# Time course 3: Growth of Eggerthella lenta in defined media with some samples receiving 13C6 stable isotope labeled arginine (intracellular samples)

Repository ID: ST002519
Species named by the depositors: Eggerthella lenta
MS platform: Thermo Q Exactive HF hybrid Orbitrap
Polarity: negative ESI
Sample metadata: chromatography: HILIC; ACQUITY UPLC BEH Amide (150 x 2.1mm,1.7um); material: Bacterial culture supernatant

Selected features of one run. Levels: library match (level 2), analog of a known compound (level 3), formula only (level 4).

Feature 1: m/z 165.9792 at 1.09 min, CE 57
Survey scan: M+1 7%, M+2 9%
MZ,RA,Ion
57.9755,0.20,CNS-
61.9884,0.03,
63.9445,0.01,
89.9258,0.04,
91.9213,0.02,
102.0350,0.02,C7H4N- loss of S2
120.8987,0.04,
134.0070,0.26,C7H4NS- loss of S
146.0249,0.01,
165.9791,1.00,precursor
-> Composition C7H4NS2-; not identified further. Class: Benzothiazoles.

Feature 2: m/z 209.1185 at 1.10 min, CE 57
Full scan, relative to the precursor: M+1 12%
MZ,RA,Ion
61.9883,0.05,
89.9257,0.03,
141.0013,0.04,
165.1285,1.00,C11H17O- loss of CO2
166.1315,0.03,
167.1082,0.10,C10H15O2- loss of C2H2O
209.1183,0.46,precursor
-> Likely formula C12H18O3 ([M-H]-, ion C12H17O3-).
Possible structures for C12H18O3 [M-H]- (probability): 4-hydroxy-6-heptylpyran-2-one, CCCCCCCc1cc(O)cc(=O)o1: 0.24; 3-hexyl-4-hydroxy-6-methylpyran-2-one, CCCCCCc1c(O)cc(C)oc1=O: 0.08; none of these: 0.68

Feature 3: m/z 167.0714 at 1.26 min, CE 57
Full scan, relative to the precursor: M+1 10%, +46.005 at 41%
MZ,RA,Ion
120.8988,0.05,
123.0816,1.00,C8H11O- loss of CO2
124.0845,0.03,
125.0608,0.07,C7H9O2- loss of C2H2O
167.0714,0.23,precursor
-> Likely formula C9H12O3 ([M-H]-, ion C9H11O3-).

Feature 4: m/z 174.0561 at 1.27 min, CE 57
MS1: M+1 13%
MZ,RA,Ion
99.9257,0.03,
128.0504,0.05,C9H6N- loss of CH2O2
130.0662,1.00,C9H8N- loss of CO2
131.0826,0.46,
146.9609,0.04,
172.0401,0.06,
174.0562,0.08,precursor
-> Composition C10H8NO2-; not identified further.

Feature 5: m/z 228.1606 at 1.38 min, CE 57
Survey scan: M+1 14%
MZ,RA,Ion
57.0398,0.01,
57.0425,0.01,
61.9883,0.01,
92.0506,0.01,C6H6N-
156.0123,0.03,
167.1441,0.15,C11H19O- loss of CH3NO2
184.1703,0.01,C11H22NO- loss of CO2
210.1493,0.04,C12H20NO2- loss of H2O
211.1339,0.09,C12H19O3- loss of NH3
228.1604,1.00,precursor
-> Likely formula C12H23NO3 ([M-H]-, ion C12H22NO3-). Class: Fatty Acyls.
Possible structures for C12H23NO3 [M-H]- (probability): 12-amino-12-oxododecanoic acid, NC(=O)CCCCCCCCCCC(=O)O (in silico): 0.17; none of these: 0.83

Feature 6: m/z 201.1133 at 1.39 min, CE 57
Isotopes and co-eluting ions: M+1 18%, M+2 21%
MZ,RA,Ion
65.9354,0.11,
79.9356,0.12,
121.1245,0.11,
139.1127,0.64,C9H15O- loss of CH2O3
183.1025,0.30,C10H15O3- loss of H2O
201.1137,1.00,precursor
-> Likely formula C10H18O4 ([M-H]-, ion C10H17O4-).
Possible structures for C10H18O4 [M-H]- (probability): Sebacic acid, O=C(O)CCCCCCCCC(=O)O: 0.48; none of these: 0.52

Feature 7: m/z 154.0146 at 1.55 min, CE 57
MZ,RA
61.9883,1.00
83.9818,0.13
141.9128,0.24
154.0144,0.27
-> Composition C6H4NO4-; not identified further.

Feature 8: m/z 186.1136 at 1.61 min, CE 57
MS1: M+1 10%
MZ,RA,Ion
61.9883,0.08,
97.0659,0.05,C6H9O- loss of C3H7NO2
99.0088,0.04,C4H3O3- loss of C5H13N
99.9258,0.06,
125.0972,0.61,C8H13O- loss of CH3NO2
139.8726,0.09,
139.9028,0.05,
142.1235,0.04,C8H16NO- loss of CO2
157.8834,0.16,
186.1135,1.00,precursor
-> Composition C9H16NO3-; not identified further.

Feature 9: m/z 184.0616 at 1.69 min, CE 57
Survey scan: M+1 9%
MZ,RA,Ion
59.0137,0.34,C2H3O2-
71.0140,0.10,C3H3O2-
84.0454,0.10,C4H6NO-
112.0404,0.92,C5H6NO2- loss of C3H4O2
122.0612,0.07,C7H8NO- loss of CH2O3
124.0403,0.58,C6H6NO2- loss of C2H4O2
137.9048,0.09,
140.0716,0.33,C7H10NO2- loss of CO2
156.8949,0.05,
184.0615,1.00,precursor
-> Composition C8H10NO4-; not identified further.

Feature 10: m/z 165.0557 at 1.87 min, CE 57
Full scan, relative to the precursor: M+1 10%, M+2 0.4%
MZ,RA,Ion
72.9931,0.28,C2HO3- loss of C7H8
101.0397,0.06,C8H5- loss of CH2O2 + H2O
117.0349,0.04,C8H5O- loss of CH4O2
119.0501,0.32,C8H7O- loss of CH2O2
147.0451,1.00,C9H7O2- loss of H2O
165.0557,0.40,precursor
-> 3-phenyllactic acid, C9H10O3, [M-H]-, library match (level 2). SMILES O=C(O)C(O)Cc1ccccc1. (Phenylpropanoids and polyketides / Phenylpropanoic acids)

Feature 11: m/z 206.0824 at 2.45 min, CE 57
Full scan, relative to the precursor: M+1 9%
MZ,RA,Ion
58.0297,0.20,C2H4NO-
61.9884,0.08,
70.0299,0.11,C3H4NO-
138.9226,0.05,
147.0453,0.32,C9H7O2- (piece *C(Cc1ccccc1)C(=O)O)
157.8632,0.25,
160.8418,0.09,
162.0909,0.06,
164.0718,1.00,C9H10NO2- loss of C2H2O
206.0821,0.59,precursor
-> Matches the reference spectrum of N-acetylphenylalanine. Formula C11H13NO3, ion [M-H]-, structure c1cccc(CC(NC(C)=O)C(=O)O)c1. Compound class: Carboxylic acids and derivatives.

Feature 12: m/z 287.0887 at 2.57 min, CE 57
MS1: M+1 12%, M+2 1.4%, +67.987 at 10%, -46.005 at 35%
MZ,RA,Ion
241.0831,1.00,C10H13N2O5- loss of CH2O2
-> Composition C11H15N2O7-; not identified further. Class: Pyrimidine nucleosides.

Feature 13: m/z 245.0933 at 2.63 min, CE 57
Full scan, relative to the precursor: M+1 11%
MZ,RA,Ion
58.0295,0.11,C2H4NO-
61.9883,0.35,
70.0298,0.08,C3H4NO-
74.0248,0.49,C2H4NO2- glycinate
98.0247,0.13,C4H4NO2-
116.0354,0.19,C4H6NO3- (piece *C(NC(C)=O)C(=O)O)
116.0504,0.17,C8H6N- (piece *c1c[nH]c2ccccc12)
199.9017,0.07,
203.0831,0.50,C11H11N2O2- loss of C2H2O
245.0932,1.00,precursor
-> Level 2: N-Acetyltryptophan | C13H14N2O3 | [M-H]- | CC(=O)NC(Cc1c[nH]c2ccccc12)C(=O)O. Class: Carboxylic acids and derivatives.

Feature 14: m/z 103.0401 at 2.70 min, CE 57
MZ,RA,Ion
57.0344,0.75,C3H5O- loss of CH2O2
87.9250,0.40,
89.9258,0.26,
103.0399,1.00,precursor
-> Composition C4H7O3-; not identified further.

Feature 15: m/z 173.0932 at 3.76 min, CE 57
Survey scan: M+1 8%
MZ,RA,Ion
61.9882,0.03,
99.9259,0.07,
115.9203,0.04,
116.9284,0.05,
128.8779,0.08,
130.0874,1.00,C6H12NO2- loss of HNCO
131.0823,0.09,C5H11N2O2- loss of C2H2O
-> Likely formula C7H14N2O3 ([M-H]-, ion C7H13N2O3-). Class: Carboxylic acids and derivatives.

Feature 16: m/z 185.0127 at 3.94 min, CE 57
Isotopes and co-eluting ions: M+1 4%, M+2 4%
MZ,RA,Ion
59.0137,0.03,
79.9575,0.25,
95.9524,0.04,
96.9602,1.00,HO4S- loss of C4H8O2
122.9757,0.09,C2H3O4S- loss of C2H6O2
157.8834,0.04,
185.0126,0.92,precursor
-> Likely formula C4H10O6S ([M-H]-, ion C4H9O6S-). Class: Organic sulfuric acids and derivatives.
Possible structures for C4H10O6S [M-H]- (probability): 2-(2-hydroxyethoxy)ethyl hydrogen sulfate, O=S(=O)(O)OCCOCCO (in silico): 0.20; none of these: 0.80

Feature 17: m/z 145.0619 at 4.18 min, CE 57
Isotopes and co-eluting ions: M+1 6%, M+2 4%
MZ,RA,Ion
71.0975,0.06,
78.9181,0.07,
100.9534,0.10,
102.0561,1.00,C4H8NO2- loss of HNCO
102.9232,0.08,
115.9207,0.52,
121.9508,0.08,
-> Likely formula C5H10N2O3 ([M-H]-, ion C5H9N2O3-).
Possible structures for C5H10N2O3 [M-H]- (probability): 4-Ureido-butyric acid, NC(=O)NCCCC(=O)O: 0.18; 2-(carbamoylamino)butanoic acid, CCC(NC(N)=O)C(=O)O: 0.04; none of these: 0.78

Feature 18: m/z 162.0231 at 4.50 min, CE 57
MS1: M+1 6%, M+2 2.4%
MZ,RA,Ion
61.9883,1.00,
84.0455,0.69,C4H6NO- loss of CH2O2S
115.9207,0.25,
116.0847,0.13,
162.0206,0.15,
-> Composition C5H8NO3S-; not identified further. Class: Carboxylic acids and derivatives.

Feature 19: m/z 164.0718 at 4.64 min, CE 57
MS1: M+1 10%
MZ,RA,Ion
61.9883,0.29,
66.0098,0.04,
72.0092,0.31,C2H2NO2- loss of C7H8
87.9252,0.04,
89.9259,0.08,
119.0499,0.03,
123.9462,0.06,
147.0452,1.00,C9H7O2- loss of NH3
164.0718,0.74,precursor
-> Composition C9H10NO2-; not identified further. Class: Carboxylic acids and derivatives.

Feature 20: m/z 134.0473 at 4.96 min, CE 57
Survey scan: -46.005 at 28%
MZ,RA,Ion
64.9160,0.12,
92.0252,0.19,C4H2N3- loss of CH2N2
100.1122,0.12,
107.0363,0.38,C4H3N4- loss of HCN
134.0474,1.00,precursor
-> Composition C5H4N5-; not identified further.

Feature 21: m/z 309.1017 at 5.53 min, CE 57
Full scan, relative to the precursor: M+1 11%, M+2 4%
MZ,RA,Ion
80.9652,1.00,HO3S-
265.1114,0.11,C11H21O5S- loss of CO2
309.1015,0.34,precursor
-> Likely formula C12H22O7S ([M-H]-, ion C12H21O7S-). Class: Fatty Acyls.

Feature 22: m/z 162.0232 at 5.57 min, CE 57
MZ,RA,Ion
61.9882,1.00,
84.0452,0.15,C4H6NO- loss of CH2O2S
115.9206,0.25,
-> Composition C5H8NO3S-; not identified further.

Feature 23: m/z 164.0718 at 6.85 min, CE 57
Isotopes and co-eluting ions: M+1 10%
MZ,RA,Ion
72.0092,0.35,C2H2NO2- loss of C7H8
147.0452,1.00,C9H7O2- loss of NH3
148.0486,0.04,
164.0718,0.69,precursor
-> Composition C9H10NO2-; not identified further. Class: Carboxylic acids and derivatives.

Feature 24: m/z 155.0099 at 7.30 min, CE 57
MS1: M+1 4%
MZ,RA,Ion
111.0201,1.00,C4H3N2O2- loss of CO2
-> Likely formula C5H4N2O4 ([M-H]-, ion C5H3N2O4-).
Possible structures for C5H4N2O4 [M-H]- (probability): Orotic acid, O=C(O)c1cc(O)nc(O)n1: 0.16; none of these: 0.84

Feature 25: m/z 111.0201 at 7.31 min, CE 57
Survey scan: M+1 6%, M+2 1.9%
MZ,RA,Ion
61.0420,0.08,
67.0303,0.11,C3H3N2- loss of CO2
68.0145,0.09,C3H2NO- loss of HNCO
111.0201,1.00,precursor
-> Likely formula C4H4N2O2 ([M-H]-, ion C4H3N2O2-).
Possible structures for C4H4N2O2 [M-H]- (probability): Uracil, O=c1cc[nH]c(=O)[nH]1: 0.19; Cellocidin, NC(=O)C#CC(N)=O: 0.03; 3,4-diiminooxolan-2-one, N=C1COC(=O)C1=N: 0.03; none of these: 0.75

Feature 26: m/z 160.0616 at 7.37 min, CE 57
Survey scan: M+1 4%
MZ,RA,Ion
70.0297,0.13,C3H4NO- loss of C3H6O3
72.0455,0.05,C3H6NO- loss of C3H4O3
74.0248,1.00,C2H4NO2- glycinate
98.0248,0.35,C4H4NO2- loss of C2H6O2
98.0612,0.06,
99.9258,0.03,
116.0353,0.35,C4H6NO3- loss of C2H4O
116.9287,0.11,
160.0620,0.09,precursor
-> C6H11NO4, [M-H]-, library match (level 2). SMILES C(C)(=O)NC(C(=O)O)C(C)O

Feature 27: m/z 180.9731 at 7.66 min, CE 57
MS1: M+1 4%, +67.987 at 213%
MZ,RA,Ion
59.0138,0.04,
68.9960,0.09,CF3-
71.0139,0.08,
86.9864,0.08,CHFNaO2- loss of C2F2O2
89.0246,0.05,
101.0244,0.04,
112.9857,1.00,C2F3O2- loss of CHNaO2
114.0561,0.11,
-> Likely formula C2HF3O2 ([M-H+HCOONa]-, ion C3HF3NaO4-). Class: Carboxylic acids and derivatives. This ion alone may not settle the call.

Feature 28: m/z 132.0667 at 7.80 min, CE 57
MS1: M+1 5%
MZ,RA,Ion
72.0092,0.18,C2H2NO2- loss of C3H8O
74.0248,0.28,C2H4NO2- loss of C3H6O
84.0456,0.10,C4H6NO- loss of CH4O2
86.0612,1.00,C4H8NO- loss of CH2O2
88.0406,0.10,C3H6NO2- loss of C2H4O
104.9147,0.11,
115.9209,0.13,
132.0666,0.73,precursor
-> Composition C5H10NO3-; not identified further. Class: Carboxylic acids and derivatives.

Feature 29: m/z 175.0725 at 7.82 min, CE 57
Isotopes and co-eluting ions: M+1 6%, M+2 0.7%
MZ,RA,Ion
86.0612,0.20,C4H8NO- loss of C2H3NO3
97.0408,0.37,C4H5N2O- loss of C2H6O3
100.9258,0.03,
132.0667,1.00,C5H10NO3- loss of HNCO
-> Likely formula C6H12N2O4 ([M-H]-, ion C6H11N2O4-).
Possible structures for C6H12N2O4 [M-H]- (probability): NC(=O)OCCCC(N)C(=O)O (in silico): 0.09; 5-(carbamoylamino)-2-hydroxypentanoic acid, NC(=O)NCCCC(O)C(=O)O (in silico): 0.05; none of these: 0.86

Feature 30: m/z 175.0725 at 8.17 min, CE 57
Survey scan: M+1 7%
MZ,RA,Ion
86.0612,0.19,C4H8NO- loss of C2H3NO3
118.0510,0.04,
132.0667,1.00,C5H10NO3- loss of HNCO
-> Likely formula C6H12N2O4 ([M-H]-, ion C6H11N2O4-).
Possible structures for C6H12N2O4 [M-H]- (probability): NC(=O)OCCCC(N)C(=O)O (in silico): 0.09; 5-(carbamoylamino)-2-hydroxypentanoic acid, NC(=O)NCCCC(O)C(=O)O (in silico): 0.05; none of these: 0.86

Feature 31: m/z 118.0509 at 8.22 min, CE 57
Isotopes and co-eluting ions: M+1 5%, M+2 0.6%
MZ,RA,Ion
72.0092,0.65,C2H2NO2- loss of C2H6O
74.0248,1.00,C2H4NO2- loss of C2H4O
118.0511,0.23,precursor
-> Likely formula C4H9NO3 ([M-H]-, ion C4H8NO3-). Class: Carboxylic acids and derivatives.
Possible structures for C4H9NO3 [M-H]- (probability): threonine, CC(O)C(N)C(=O)O: 0.40; O-methylserine, COCC(N)C(=O)O: 0.06; 2,3-dihydroxybutanamide, CC(O)C(O)C(N)=O: 0.05; none of these: 0.49

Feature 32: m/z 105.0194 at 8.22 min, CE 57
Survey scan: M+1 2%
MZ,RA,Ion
59.0138,0.13,C2H3O2- loss of CH2O2
72.9932,0.72,C2HO3- loss of CH4O
75.0088,0.27,C2H3O3- loss of CH2O
105.0193,1.00,precursor
-> Composition C3H5O4-; not identified further.

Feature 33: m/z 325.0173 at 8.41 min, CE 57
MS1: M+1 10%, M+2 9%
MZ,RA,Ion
64.9525,0.58,HS2-
71.9915,0.10,C2H2NS-
74.0070,1.00,C2H4NS-
86.0249,0.27,C3H4NO2-
128.0355,0.16,C5H6NO3-
151.9846,0.78,
160.0074,0.23,C5H6NO3S-
172.0255,0.17,
206.0129,0.66,C6H8NO5S-
325.0170,0.15,precursor
-> Likely formula C9H14N2O7S2 ([M-H]-, ion C9H13N2O7S2-).
Possible structures for C9H14N2O7S2 [M-H]- (probability): COC(=O)C(=O)NC(CSSCC(N)C(=O)O)C(=O)O (in silico): 0.13; COC(=O)C(CSSCC(N)C(=O)O)NC(=O)C(=O)O (in silico): 0.03; none of these: 0.84

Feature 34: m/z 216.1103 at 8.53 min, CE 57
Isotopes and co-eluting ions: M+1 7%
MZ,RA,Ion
99.9260,0.04,
131.0827,1.00,C5H11N2O2- loss of C2H3N3O
156.0777,0.04,C6H10N3O2- loss of CH4N2O
173.1044,0.87,C6H13N4O2- loss of HNCO
177.9034,0.15,
199.8512,0.03,
-> Likely formula C7H15N5O3 ([M-H]-, ion C7H14N5O3-). Class: Carboxylic acids and derivatives.

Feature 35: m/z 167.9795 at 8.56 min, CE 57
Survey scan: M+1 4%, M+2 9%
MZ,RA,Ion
63.9447,0.08,
63.9624,0.14,
79.9397,1.00,
80.9474,0.23,HOS2- loss of C3H5NO2
86.0248,0.86,C3H4NO2- loss of H2OS2
95.9346,0.82,
125.1065,0.05,
-> Best ion formula, uncertain: C3H6NO3S2-.

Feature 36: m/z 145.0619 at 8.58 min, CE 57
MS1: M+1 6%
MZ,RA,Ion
58.0295,0.14,C2H4NO- loss of C3H5NO2
74.0246,0.24,C2H4NO2- loss of C3H5NO
84.0457,0.35,C4H6NO- loss of CH3NO2
101.0722,0.18,C4H9N2O- loss of CO2
109.0405,0.29,C5H5N2O- loss of 2 H2O
115.9206,0.41,
125.0353,0.16,
127.0513,1.00,C5H7N2O2- loss of H2O
128.0357,0.44,C5H6NO3- loss of NH3
145.0617,0.97,precursor
-> Level 2: Glutamine | C5H10N2O3 | [M-H]- | N=C(O)CCC(N)C(=O)O Alternative with the same formula: Ala-gly (CC(N)C(O)=NCC(=O)O).

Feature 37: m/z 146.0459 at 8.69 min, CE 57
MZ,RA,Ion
61.9883,1.00,
102.0562,0.10,C4H8NO2- loss of CO2
116.9203,0.06,
128.0351,0.04,
146.0464,0.03,precursor
-> Composition C5H8NO4-; not identified further.

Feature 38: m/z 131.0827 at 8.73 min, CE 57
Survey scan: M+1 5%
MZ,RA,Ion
83.0613,0.02,C4H7N2- loss of CH4O2
85.0772,0.01,C4H9N2- loss of CH2O2
113.0718,0.01,C5H9N2O- loss of H2O
114.0557,0.01,C5H8NO2- loss of NH3
129.0671,0.01,
131.0826,1.00,precursor
-> Composition C5H11N2O2-; not identified further. Class: Carboxylic acids and derivatives.
